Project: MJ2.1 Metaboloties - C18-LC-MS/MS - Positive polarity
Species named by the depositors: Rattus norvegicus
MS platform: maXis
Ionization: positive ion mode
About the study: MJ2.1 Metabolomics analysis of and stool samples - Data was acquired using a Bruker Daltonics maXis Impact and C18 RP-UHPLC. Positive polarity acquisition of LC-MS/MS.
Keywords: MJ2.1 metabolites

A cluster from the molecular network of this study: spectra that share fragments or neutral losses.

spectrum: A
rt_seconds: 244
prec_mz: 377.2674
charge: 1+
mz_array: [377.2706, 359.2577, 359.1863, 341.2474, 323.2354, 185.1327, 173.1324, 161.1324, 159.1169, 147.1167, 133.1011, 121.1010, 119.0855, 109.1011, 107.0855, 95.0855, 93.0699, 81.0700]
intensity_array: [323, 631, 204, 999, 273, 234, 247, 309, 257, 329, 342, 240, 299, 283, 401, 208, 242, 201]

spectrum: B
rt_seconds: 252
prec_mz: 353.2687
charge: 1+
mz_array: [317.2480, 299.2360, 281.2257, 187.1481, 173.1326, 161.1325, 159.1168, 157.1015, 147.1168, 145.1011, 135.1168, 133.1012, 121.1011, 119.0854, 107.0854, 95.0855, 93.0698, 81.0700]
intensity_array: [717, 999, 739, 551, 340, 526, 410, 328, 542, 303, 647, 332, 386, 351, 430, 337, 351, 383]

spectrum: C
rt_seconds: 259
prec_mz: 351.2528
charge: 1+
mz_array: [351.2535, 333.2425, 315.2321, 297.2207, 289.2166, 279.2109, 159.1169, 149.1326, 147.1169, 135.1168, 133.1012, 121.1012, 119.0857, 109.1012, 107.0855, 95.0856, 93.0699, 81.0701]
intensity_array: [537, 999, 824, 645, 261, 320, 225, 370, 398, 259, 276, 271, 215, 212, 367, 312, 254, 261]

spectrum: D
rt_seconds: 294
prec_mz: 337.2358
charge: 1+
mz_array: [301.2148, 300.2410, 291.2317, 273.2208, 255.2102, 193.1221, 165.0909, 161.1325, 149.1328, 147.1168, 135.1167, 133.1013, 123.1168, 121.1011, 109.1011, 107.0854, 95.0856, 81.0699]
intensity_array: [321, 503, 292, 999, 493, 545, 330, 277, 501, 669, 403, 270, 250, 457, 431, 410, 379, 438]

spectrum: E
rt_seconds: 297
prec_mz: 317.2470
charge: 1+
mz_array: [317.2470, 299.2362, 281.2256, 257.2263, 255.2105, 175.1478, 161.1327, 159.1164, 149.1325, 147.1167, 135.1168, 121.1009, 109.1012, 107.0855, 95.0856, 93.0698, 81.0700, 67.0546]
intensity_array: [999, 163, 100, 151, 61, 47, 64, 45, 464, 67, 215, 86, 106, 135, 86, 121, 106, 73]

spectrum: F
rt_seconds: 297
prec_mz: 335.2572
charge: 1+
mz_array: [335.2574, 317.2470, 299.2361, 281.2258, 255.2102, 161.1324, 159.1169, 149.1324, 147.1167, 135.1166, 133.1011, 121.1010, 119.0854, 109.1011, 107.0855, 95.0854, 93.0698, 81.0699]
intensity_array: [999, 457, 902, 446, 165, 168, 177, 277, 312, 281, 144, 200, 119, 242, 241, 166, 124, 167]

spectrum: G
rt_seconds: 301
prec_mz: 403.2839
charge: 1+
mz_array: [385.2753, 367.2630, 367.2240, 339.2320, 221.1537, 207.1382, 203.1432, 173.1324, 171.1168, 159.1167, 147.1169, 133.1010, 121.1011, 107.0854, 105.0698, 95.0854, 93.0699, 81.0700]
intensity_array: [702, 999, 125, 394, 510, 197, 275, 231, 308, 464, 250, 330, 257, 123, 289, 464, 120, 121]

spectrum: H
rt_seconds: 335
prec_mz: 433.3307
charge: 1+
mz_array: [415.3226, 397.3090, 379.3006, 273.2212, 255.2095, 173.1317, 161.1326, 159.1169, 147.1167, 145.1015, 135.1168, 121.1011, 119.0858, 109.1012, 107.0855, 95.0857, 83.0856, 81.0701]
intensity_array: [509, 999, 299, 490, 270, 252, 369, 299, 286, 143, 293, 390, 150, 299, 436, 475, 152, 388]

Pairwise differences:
C vs F: delta m/z 15.9956, +O
B vs F: delta m/z 18.0114, +H2O
A vs F: delta m/z 42.0102, +C2H2O
H vs F: delta m/z 98.0735, +C6H10O
F vs E: delta m/z 18.0102, +H2O
G vs F: delta m/z 68.0267, +C4H4O
D vs F: delta m/z 1.9785, +O -CH2

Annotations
F: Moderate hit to 11-Keto-pregnanediol, CC(O)C1CCC2C3CCC4CC(O)CCC4(C)C3C(=O)CC12C; C21H34O3 as [M+H]+. The formula is firmer than the structure.
C: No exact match. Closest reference: Alfaxalone, CC(=O)C1CCC2C3CCC4CC(O)CCC4(C)C3C(=O)CC12C ([M+H]+ 333.2424), shifted by +18.0106 (+H2O). (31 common, 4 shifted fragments) That gives C21H35O4+. Reads as water added: a hydrated form, or a less dehydrated ion of the same compound. Treat the relationship as a lead only.
B: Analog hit: cholic acid | CC(CCC(=O)O)C1CCC2C3C(O)CC4CC(O)CCC4(C)C3CC(O)C12C | [M+H]+ | delta -56.0262 | -C3H4O. (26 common, 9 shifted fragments) Formula C21H36O4, [M+H]+. The link is tentative.
A: Level 3: related to the [M+H-H2O]+ ion of a known compound, CC(CCC(=O)O)C1CCC2C3C(O)C(C)C4CC(O)CCC4(C)C3CC(O)C12C, with -C2H4 (-28.0313 Da). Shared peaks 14, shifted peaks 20. That gives C23H37O4+. The formula is firmer than the structure.
H: Level 3: related to the [M+H-H2O]+ ion of Deoxycholic acid, CC(CCC(=O)O)C1CCC2C3CCC4CC(O)CCC4(C)C3CC(O)C12C, with +C3H6O (+58.0419 Da). (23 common, 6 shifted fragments) Ion formula C27H45O4+. The formula is firmer than the structure.
E: Composition C21H33O2+; not identified further.
G: Tentative composition C25H39O4+. This ion alone may not settle the call.
D: Fragment formulas: 273.2208 C19H29O+, 193.1221 C12H17O2+, 149.1328 C11H17+, 147.1168 C11H15+. C20H33O4+; most likely C20H32O4 as [M+H]+. No structure assigned.
